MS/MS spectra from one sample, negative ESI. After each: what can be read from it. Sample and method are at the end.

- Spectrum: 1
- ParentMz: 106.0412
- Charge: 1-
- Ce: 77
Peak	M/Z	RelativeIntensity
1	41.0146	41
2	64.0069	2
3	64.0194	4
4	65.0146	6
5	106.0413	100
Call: Ion C5H4N3-, likely [M-H]- of C5H5N3; structure open. Retention time: 0.5 min.
Peak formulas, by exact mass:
  64.0194 C4H2N- loss of CH2N2
  65.0146 C3HN2- loss of C2H3N
  106.0413 C5H4N3- (precursor)
Candidates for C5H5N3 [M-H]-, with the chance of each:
  5-ethynyl-1H-imidazol-2-amine, C#Cc1cnc(N)[nH]1 (11%)
  CC(CC#N)=NC#N (in silico) (4%)
  not listed (85%)

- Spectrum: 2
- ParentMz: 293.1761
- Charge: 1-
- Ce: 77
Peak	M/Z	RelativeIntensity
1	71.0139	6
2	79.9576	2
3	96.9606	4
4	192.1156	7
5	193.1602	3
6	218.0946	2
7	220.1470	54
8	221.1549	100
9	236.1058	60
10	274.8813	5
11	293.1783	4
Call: No confident match or formula. Retention time: 0.6 min.

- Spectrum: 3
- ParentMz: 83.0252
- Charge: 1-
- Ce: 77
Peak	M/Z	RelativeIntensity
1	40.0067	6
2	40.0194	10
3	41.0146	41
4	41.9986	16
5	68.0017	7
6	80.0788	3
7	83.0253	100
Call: Composition C3H3N2O-; not identified further. Retention time: 0.5 min.
Peak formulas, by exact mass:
  40.0194 C2H2N- loss of HNCO
  41.9986 CNO- loss of C2H3N
  68.0017 C2N2O-•
  83.0253 C3H3N2O- (precursor)

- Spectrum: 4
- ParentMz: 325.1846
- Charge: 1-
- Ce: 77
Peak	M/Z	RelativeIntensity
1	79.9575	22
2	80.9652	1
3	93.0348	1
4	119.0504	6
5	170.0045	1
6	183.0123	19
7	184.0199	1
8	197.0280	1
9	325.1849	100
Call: Ion C18H29O3S-, likely [M-H]- of C18H30O3S; structure open. Class: Benzene and substituted derivatives. Retention time: 0.7 min.
Peak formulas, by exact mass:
  119.0504 C8H7O-
  183.0123 C8H7O3S-
  325.1849 C18H29O3S- (precursor)
Candidates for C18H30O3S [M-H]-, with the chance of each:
  4-dodecan-3-ylbenzenesulfonic acid, CCCCCCCCCC(CC)c1ccc(S(=O)(=O)O)cc1 (14%)
  2-dodecan-3-ylbenzenesulfonic acid, CCCCCCCCCC(CC)c1ccccc1S(=O)(=O)O (5%)
  4-dodecan-2-ylbenzenesulfonic acid, CCCCCCCCCCC(C)c1ccc(S(=O)(=O)O)cc1 (5%)
  not listed (76%)

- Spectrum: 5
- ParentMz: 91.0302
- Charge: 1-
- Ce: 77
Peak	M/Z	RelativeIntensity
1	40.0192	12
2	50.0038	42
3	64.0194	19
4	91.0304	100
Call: Composition C5H3N2-; not identified further. Retention time: 0.5 min.
Peak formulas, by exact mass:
  50.0038 C3N- loss of C2H3N
  64.0194 C4H2N- loss of HCN
  91.0304 C5H3N2- (precursor)

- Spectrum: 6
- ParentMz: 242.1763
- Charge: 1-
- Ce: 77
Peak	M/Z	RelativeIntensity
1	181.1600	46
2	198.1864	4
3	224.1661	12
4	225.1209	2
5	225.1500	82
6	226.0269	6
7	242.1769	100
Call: Ion C13H24NO3-, likely [M-H]- of C13H25NO3; structure open. Class: Fatty Acyls. Retention time: 0.7 min.
Peak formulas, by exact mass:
  181.1600 C12H21O- loss of CH3NO2
  198.1864 C12H24NO- loss of CO2
  224.1661 C13H22NO2- loss of H2O
  225.1500 C13H21O3- loss of NH3
  242.1769 C13H24NO3- (precursor)
Candidates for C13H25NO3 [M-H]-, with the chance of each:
  13-amino-13-oxotridecanoic acid, NC(=O)CCCCCCCCCCCC(=O)O (in silico) (17%)
  not listed (83%)

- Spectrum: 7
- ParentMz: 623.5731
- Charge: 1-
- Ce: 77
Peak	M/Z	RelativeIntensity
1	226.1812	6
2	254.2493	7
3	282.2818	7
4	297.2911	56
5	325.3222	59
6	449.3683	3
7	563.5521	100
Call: Composition C38H75N2O4-; not identified further. Retention time: 0.7 min.
Peak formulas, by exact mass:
  226.1812 C13H24NO2-
  254.2493 C16H32NO-
  297.2911 C18H37N2O-
  325.3222 C20H41N2O-
  563.5521 C36H71N2O2- loss of C2H4O2

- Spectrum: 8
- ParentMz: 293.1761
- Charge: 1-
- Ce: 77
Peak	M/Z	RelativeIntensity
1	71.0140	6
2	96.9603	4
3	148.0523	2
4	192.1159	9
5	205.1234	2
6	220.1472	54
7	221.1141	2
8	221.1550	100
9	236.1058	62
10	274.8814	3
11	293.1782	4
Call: Unknown. Retention time: 0.6 min.

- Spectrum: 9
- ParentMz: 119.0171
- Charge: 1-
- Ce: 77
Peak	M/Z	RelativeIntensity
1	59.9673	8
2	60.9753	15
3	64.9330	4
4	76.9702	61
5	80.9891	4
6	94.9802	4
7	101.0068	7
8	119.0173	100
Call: Best ion formula, uncertain: C4H7O2S-. Class: Sulfonyls. Retention time: 0.5 min.
Peak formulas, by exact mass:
  60.9753 CHOS- loss of C3H6O
  76.9702 CHO2S- loss of C3H6
  101.0068 C4H5OS- loss of H2O
  119.0173 C4H7O2S- (precursor)

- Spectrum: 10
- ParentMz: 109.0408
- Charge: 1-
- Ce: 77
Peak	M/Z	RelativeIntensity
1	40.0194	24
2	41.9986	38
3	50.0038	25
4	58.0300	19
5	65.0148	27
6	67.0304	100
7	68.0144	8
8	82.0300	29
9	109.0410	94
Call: Ion C5H5N2O-, likely [M-H]- of C5H6N2O; structure open. Retention time: 0.4 min.
Peak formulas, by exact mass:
  40.0194 C2H2N- loss of C3H3NO
  41.9986 CNO- loss of C4H5N
  50.0038 C3N- loss of C2H5NO
  65.0148 C3HN2- loss of C2H4O
  67.0304 C3H3N2- loss of C2H2O
  68.0144 C3H2NO- loss of C2H3N
  82.0300 C4H4NO- loss of HCN
  109.0410 C5H5N2O- (precursor)
Candidates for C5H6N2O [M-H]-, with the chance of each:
  N-[(Z)-2-cyanoethenyl]acetamide, CC(=O)NC=CC#N (31%)
  N-(1-cyanoethenyl)acetamide, C=C(C#N)NC(C)=O (8%)
  not listed (61%)

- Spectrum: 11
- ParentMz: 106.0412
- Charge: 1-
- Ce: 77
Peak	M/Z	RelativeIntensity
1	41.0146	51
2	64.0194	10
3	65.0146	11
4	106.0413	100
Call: Ion C5H4N3-, likely [M-H]- of C5H5N3; structure open. Retention time: 0.6 min.
Peak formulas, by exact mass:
  64.0194 C4H2N- loss of CH2N2
  65.0146 C3HN2- loss of C2H3N
  106.0413 C5H4N3- (precursor)
Candidates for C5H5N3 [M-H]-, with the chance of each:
  5-ethynyl-1H-imidazol-2-amine, C#Cc1cnc(N)[nH]1 (11%)
  CC(CC#N)=NC#N (in silico) (4%)
  not listed (85%)

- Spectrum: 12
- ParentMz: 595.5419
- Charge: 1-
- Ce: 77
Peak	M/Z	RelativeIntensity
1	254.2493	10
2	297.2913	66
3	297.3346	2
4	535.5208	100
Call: Composition C36H71N2O4-; not identified further. Class: Fatty Acyls. Retention time: 0.7 min.
Peak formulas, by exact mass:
  254.2493 C16H32NO-
  297.2913 C18H37N2O-
  535.5208 C34H67N2O2- loss of C2H4O2

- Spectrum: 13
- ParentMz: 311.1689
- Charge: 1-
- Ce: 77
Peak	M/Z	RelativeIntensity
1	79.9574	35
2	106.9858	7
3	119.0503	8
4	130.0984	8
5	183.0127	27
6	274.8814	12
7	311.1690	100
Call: Ion C17H27O3S-, likely [M-H]- of C17H28O3S; structure open. Class: Benzene and substituted derivatives. Retention time: 0.5 min.
Peak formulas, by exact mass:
  119.0503 C8H7O-
  183.0127 C8H7O3S-
  311.1690 C17H27O3S- (precursor)
Candidates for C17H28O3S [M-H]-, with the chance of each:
  4-undecan-3-ylbenzenesulfonic acid, CCCCCCCCC(CC)c1ccc(S(=O)(=O)O)cc1 (14%)
  4-undecan-2-ylbenzenesulfonic acid, CCCCCCCCCC(C)c1ccc(S(=O)(=O)O)cc1 (8%)
  not listed (78%)

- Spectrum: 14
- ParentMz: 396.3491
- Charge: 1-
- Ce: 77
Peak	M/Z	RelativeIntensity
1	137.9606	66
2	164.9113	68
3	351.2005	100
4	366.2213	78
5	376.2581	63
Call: Unassigned. Retention time: 0.7 min.

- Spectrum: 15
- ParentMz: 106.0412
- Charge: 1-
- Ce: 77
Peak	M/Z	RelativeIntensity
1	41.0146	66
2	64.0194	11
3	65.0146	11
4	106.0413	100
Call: Composition C5H4N3-; not identified further. Retention time: 0.5 min.
Peak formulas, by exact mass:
  64.0194 C4H2N- loss of CH2N2
  65.0146 C3HN2- loss of C2H3N
  106.0413 C5H4N3- (precursor)

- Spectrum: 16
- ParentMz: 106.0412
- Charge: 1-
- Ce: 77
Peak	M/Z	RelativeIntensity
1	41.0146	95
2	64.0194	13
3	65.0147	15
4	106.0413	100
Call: Ion C5H4N3-, likely [M-H]- of C5H5N3; structure open. Retention time: 0.6 min.
Peak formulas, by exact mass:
  64.0194 C4H2N- loss of CH2N2
  65.0147 C3HN2- loss of C2H3N
  106.0413 C5H4N3- (precursor)
Candidates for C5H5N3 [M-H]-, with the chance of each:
  5-ethynyl-1H-imidazol-2-amine, C#Cc1cnc(N)[nH]1 (11%)
  CC(CC#N)=NC#N (in silico) (4%)
  not listed (85%)

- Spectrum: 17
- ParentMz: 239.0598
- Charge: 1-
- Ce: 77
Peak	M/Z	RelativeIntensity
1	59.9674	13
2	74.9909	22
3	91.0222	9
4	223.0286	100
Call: Formula C8H16O6S ([M-H]-), rings plus double bonds: 1. No structure assigned. Retention time: 0.7 min.
Peak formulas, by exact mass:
  74.9909 C2H3OS-
  91.0222 C3H7OS-
  223.0286 C7H11O6S- loss of CH4

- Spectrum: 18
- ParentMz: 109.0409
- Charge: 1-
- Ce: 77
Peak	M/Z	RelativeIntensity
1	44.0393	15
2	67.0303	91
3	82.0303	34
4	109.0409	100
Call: Ion C5H5N2O-, likely [M-H]- of C5H6N2O; structure open. Retention time: 0.6 min.
Peak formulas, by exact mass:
  67.0303 C3H3N2- loss of C2H2O
  82.0303 C4H4NO- loss of HCN
  109.0409 C5H5N2O- (precursor)
Candidates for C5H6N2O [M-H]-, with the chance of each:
  N-(1-cyanoethenyl)acetamide, C=C(C#N)NC(C)=O (13%)
  1-Acetylimidazole, CC(=O)n1ccnc1 (6%)
  not listed (81%)

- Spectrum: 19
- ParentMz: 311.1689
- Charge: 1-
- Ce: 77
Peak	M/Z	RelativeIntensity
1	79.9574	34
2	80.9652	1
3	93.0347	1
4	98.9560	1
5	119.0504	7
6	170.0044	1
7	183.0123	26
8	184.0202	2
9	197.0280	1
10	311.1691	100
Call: Ion C17H27O3S-, likely [M-H]- of C17H28O3S; structure open. Class: Benzene and substituted derivatives. Retention time: 0.7 min.
Peak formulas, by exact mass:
  119.0504 C8H7O-
  183.0123 C8H7O3S-
  311.1691 C17H27O3S- (precursor)
Candidates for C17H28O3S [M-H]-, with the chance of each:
  4-undecan-3-ylbenzenesulfonic acid, CCCCCCCCC(CC)c1ccc(S(=O)(=O)O)cc1 (14%)
  4-undecan-2-ylbenzenesulfonic acid, CCCCCCCCCC(C)c1ccc(S(=O)(=O)O)cc1 (8%)
  not listed (78%)

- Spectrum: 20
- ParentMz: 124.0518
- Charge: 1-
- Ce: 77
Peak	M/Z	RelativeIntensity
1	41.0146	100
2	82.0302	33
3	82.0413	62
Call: Composition C5H6N3O-; not identified further. Retention time: 0.5 min.
Peak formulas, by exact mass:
  82.0302 C4H4NO- loss of CH2N2
  82.0413 C3H4N3- loss of C2H2O

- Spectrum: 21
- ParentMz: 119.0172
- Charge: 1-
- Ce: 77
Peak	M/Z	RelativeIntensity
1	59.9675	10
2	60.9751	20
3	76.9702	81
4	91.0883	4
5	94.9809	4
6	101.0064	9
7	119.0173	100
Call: Best ion formula, uncertain: C4H7O2S-. Class: Sulfonyls. Retention time: 0.6 min.
Peak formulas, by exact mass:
  60.9751 CHOS- loss of C3H6O
  76.9702 CHO2S- loss of C3H6
  101.0064 C4H5OS- loss of H2O
  119.0173 C4H7O2S- (precursor)

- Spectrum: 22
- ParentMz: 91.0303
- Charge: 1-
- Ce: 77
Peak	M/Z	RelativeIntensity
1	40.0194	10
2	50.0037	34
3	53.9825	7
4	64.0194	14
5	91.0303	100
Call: Composition C5H3N2-; not identified further. Retention time: 0.4 min.
Peak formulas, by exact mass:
  50.0037 C3N- loss of C2H3N
  64.0194 C4H2N- loss of HCN
  91.0303 C5H3N2- (precursor)

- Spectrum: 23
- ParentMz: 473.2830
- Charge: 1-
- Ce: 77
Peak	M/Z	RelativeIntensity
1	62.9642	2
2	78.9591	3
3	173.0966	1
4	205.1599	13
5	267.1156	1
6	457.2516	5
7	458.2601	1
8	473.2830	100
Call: Ion C28H42O4P-, likely [M-H]- of C28H43O4P; structure open. Class: Organic phosphoric acids and derivatives. Retention time: 0.7 min.
Peak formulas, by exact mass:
  78.9591 O3P-
  173.0966 C12H13O-
  205.1599 C14H21O-
  267.1156 C14H20O3P-
  457.2516 C27H38O4P- loss of CH4
  473.2830 C28H42O4P- (precursor)
Candidates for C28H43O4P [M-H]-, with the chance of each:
  bis(2,4-ditert-butylphenyl) hydrogen phosphate, CC(C)(C)c1ccc(OP(=O)(O)Oc2ccc(C(C)(C)C)cc2C(C)(C)C)c(C(C)(C)C)c1 (46%)
  bis(3,5-ditert-butyl-4-hydroxyphenyl)phosphinic acid, CC(C)(C)c1cc(P(=O)(O)c2cc(C(C)(C)C)c(O)c(C(C)(C)C)c2)cc(C(C)(C)C)c1O (9%)
  CC(C)(C)CC(C)(C)c1ccc(OP(=O)(O)Oc2ccc(C(C)(C)CC(C)(C)C)cc2)cc1 (6%)
  bis(3,5-ditert-butylphenyl) hydrogen phosphate, CC(C)(C)c1cc(OP(=O)(O)Oc2cc(C(C)(C)C)cc(C(C)(C)C)c2)cc(C(C)(C)C)c1 (3%)
  not listed (36%)

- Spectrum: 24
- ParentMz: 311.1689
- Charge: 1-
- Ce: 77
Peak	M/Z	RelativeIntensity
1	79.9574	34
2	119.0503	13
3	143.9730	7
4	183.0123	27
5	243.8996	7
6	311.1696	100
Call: Ion C17H27O3S-, likely [M-H]- of C17H28O3S; structure open. Class: Benzene and substituted derivatives. Retention time: 0.6 min.
Peak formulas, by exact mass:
  119.0503 C8H7O-
  183.0123 C8H7O3S-
  311.1696 C17H27O3S- (precursor)
Candidates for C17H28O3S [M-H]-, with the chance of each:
  C11-LAS, CCCCCCC(CCCC)c1ccc(S(=O)(=O)O)cc1 (27%)
  4-undecan-3-ylbenzenesulfonic acid, CCCCCCCCC(CC)c1ccc(S(=O)(=O)O)cc1 (7%)
  4-undecan-2-ylbenzenesulfonic acid, CCCCCCCCCC(C)c1ccc(S(=O)(=O)O)cc1 (3%)
  not listed (63%)

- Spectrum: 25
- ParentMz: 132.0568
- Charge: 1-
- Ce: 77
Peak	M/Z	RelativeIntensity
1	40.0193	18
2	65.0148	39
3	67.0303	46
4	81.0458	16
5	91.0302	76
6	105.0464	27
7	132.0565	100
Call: Ion C7H6N3-, likely [M-H]- of C7H7N3; structure open. Retention time: 0.6 min.
Peak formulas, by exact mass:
  40.0193 C2H2N- loss of C5H4N2
  65.0148 C3HN2- loss of C4H5N
  67.0303 C3H3N2- loss of C4H3N
  91.0302 C5H3N2- loss of C2H3N
  105.0464 C6H5N2- loss of HCN
  132.0565 C7H6N3- (precursor)
Candidates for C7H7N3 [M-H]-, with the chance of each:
  imidazo[1,2-a]pyridin-5-amine, Nc1cccc2nccn12 (9%)
  1-(1H-pyrrol-2-yl)imidazole, c1c[nH]c(-n2ccnc2)c1 (8%)
  1-(1H-pyrrol-3-yl)imidazole, c1cn(-c2cc[nH]c2)cn1 (3%)
  not listed (80%)

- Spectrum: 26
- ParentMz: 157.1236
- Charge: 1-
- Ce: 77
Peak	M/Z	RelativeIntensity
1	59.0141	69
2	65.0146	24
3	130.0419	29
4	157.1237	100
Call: Ion C9H17O2-, likely [M-H]- of C9H18O2; structure open. Retention time: 0.4 min.
Peak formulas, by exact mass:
  59.0141 C2H3O2- loss of C7H14
  157.1237 C9H17O2- (precursor)
Candidates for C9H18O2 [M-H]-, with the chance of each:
  3,5,5-trimethyl-hexanoic acid, CC(CC(=O)O)CC(C)(C)C (10%)
  not listed (90%)

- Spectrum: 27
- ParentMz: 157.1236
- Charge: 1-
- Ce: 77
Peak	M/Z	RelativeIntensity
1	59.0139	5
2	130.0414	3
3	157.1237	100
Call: Ion C9H17O2-, likely [M-H]- of C9H18O2; structure open. Retention time: 0.7 min.
Peak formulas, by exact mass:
  59.0139 C2H3O2- loss of C7H14
  157.1237 C9H17O2- (precursor)
Candidates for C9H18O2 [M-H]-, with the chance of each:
  3,5,5-trimethyl-hexanoic acid, CC(CC(=O)O)CC(C)(C)C (10%)
  not listed (90%)

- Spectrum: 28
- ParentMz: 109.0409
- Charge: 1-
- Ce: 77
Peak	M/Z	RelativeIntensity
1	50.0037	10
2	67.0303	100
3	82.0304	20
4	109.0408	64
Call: Ion C5H5N2O-, likely [M-H]- of C5H6N2O; structure open. Retention time: 0.5 min.
Peak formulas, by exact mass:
  50.0037 C3N- loss of C2H5NO
  67.0303 C3H3N2- loss of C2H2O
  82.0304 C4H4NO- loss of HCN
  109.0408 C5H5N2O- (precursor)
Candidates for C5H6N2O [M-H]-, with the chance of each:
  N-[(Z)-2-cyanoethenyl]acetamide, CC(=O)NC=CC#N (36%)
  N-(1-cyanoethenyl)acetamide, C=C(C#N)NC(C)=O (12%)
  1-Acetylimidazole, CC(=O)n1ccnc1 (4%)
  not listed (48%)

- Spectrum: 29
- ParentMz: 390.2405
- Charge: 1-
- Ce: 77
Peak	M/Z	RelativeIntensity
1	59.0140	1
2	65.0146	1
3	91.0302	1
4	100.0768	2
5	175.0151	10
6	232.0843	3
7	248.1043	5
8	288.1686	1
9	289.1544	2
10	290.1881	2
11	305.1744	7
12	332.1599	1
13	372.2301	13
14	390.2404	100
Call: Ion C21H32N3O4-, likely [M-H]- of C21H33N3O4; structure open. Retention time: 0.8 min.
Peak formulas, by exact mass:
  59.0140 C2H3O2-
  65.0146 C3HN2-
  91.0302 C5H3N2-
  100.0768 C5H10NO-
  248.1043 C12H14N3O3-
  290.1881 C16H24N3O2-
  305.1744 C16H23N3O3-•
  372.2301 C21H30N3O3- loss of H2O
  390.2404 C21H32N3O4- (precursor)
Candidates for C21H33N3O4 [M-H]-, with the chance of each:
  CC(C)(C)C(=O)Nc1cc(NC(=O)C(C)(C)C)c(O)c(NC(=O)C(C)(C)C)c1 (in silico) (14%)
  CC(C)(C)NC(=O)c1cc(NC(=O)C(C)(C)C)c(O)c(NC(=O)C(C)(C)C)c1 (6%)
  CC(C)(C)NC(=O)c1cc(NC(=O)C(C)(C)C)cc(NC(=O)C(C)(C)C)c1O (3%)
  not listed (77%)

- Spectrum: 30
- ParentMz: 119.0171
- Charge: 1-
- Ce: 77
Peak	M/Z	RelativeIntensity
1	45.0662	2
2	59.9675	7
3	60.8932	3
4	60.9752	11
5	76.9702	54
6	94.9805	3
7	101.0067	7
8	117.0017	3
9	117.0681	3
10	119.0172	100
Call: Best ion formula, uncertain: C4H7O2S-. Class: Sulfonyls. Retention time: 0.4 min.
Peak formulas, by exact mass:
  60.9752 CHOS- loss of C3H6O
  76.9702 CHO2S- loss of C3H6
  101.0067 C4H5OS- loss of H2O
  119.0172 C4H7O2S- (precursor)

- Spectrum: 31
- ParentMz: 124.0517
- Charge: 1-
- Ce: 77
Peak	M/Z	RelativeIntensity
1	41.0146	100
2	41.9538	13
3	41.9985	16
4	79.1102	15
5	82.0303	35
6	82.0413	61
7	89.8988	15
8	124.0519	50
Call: Composition C5H6N3O-; not identified further. Retention time: 0.6 min.
Peak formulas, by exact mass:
  41.9985 CNO- loss of C4H6N2
  82.0303 C4H4NO- loss of CH2N2
  82.0413 C3H4N3- loss of C2H2O
  124.0519 C5H6N3O- (precursor)

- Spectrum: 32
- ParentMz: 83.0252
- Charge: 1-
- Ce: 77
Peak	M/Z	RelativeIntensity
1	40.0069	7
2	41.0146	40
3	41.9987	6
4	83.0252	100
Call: Ion C3H3N2O-, likely [M-H]- of C3H4N2O; structure open. Retention time: 0.6 min.
Peak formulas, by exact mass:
  41.9987 CNO- loss of C2H3N
  83.0252 C3H3N2O- (precursor)
Candidates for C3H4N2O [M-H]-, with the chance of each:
  N-cyanoacetamide, CC(=O)NC#N (20%)
  not listed (80%)

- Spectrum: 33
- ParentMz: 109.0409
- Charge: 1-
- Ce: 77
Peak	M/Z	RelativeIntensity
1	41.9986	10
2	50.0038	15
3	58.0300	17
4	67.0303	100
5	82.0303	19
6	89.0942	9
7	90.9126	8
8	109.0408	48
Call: Ion C5H5N2O-, likely [M-H]- of C5H6N2O; structure open. Retention time: 0.6 min.
Peak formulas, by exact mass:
  41.9986 CNO- loss of C4H5N
  50.0038 C3N- loss of C2H5NO
  67.0303 C3H3N2- loss of C2H2O
  82.0303 C4H4NO- loss of HCN
  109.0408 C5H5N2O- (precursor)
Candidates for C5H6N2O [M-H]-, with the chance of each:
  N-[(Z)-2-cyanoethenyl]acetamide, CC(=O)NC=CC#N (36%)
  N-(1-cyanoethenyl)acetamide, C=C(C#N)NC(C)=O (12%)
  1-Acetylimidazole, CC(=O)n1ccnc1 (4%)
  not listed (48%)

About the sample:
Sample origin: Escherichia coli
Mass spectrometer: Thermo Orbitrap Exploris 240
Strain: clinical isolate
Material: bacterial cell pellet
Treatment: untreated growth control
Time: 0 h
Project: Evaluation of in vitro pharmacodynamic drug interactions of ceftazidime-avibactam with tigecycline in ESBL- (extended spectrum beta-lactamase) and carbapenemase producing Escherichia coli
